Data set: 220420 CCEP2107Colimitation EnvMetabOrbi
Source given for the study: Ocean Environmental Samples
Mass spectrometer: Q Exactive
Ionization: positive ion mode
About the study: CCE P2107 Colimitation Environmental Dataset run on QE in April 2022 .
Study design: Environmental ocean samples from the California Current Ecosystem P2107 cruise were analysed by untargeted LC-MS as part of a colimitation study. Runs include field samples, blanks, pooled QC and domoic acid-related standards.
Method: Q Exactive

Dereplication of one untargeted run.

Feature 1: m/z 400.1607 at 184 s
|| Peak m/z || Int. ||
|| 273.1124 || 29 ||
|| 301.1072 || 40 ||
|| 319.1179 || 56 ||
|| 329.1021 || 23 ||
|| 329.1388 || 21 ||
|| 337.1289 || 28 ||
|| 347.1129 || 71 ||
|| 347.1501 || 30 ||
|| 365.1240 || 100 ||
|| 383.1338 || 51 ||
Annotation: Composition C18H26NO9+; not identified further. (p = 1.00).
Assigned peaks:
- 383.1338 C18H23O9+
- 365.1240 C18H21O8+
- 347.1129 C18H19O7+
- 337.1289 C17H21O7+
- 329.1021 C18H17O6+
- 319.1179 C17H19O6+
- 301.1072 C17H17O5+
- 273.1124 C16H17O4+

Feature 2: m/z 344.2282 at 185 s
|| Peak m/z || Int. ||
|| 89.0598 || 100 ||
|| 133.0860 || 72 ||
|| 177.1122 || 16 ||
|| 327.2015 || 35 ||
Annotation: Best structure, with high confidence: heptaethylene glycol, OCCOCCOCCOCCOCCOCCOCCO (C14H30O8, [M+NH4]+). Likely class: Organooxygen compounds. (p = 0.96).
Possible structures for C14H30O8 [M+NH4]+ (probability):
- heptaethylene glycol, OCCOCCOCCOCCOCCOCCOCCO (96%)
- none of these (4%)
Assigned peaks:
- 327.2015 C14H31O8+
- 177.1122 C8H17O4+ from *CCOCCOCCOCCO
- 89.0598 C4H9O2+ from *CCOCCO

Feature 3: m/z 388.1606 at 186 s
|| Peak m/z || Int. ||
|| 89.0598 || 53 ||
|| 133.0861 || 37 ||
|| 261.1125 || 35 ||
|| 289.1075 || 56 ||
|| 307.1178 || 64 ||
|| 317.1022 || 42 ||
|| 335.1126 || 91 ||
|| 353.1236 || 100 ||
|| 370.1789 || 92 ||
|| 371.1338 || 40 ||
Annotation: Likely formula C17H22O9 ([M+NH4]+, ion C17H26NO9+). (p = 0.98).
Assigned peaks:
- 371.1338 C17H23O9+
- 353.1236 C17H21O8+
- 335.1126 C17H19O7+
- 317.1022 C17H17O6+
- 307.1178 C16H19O6+
- 289.1075 C16H17O5+
- 261.1125 C15H17O4+
- 89.0598 C4H9O2+
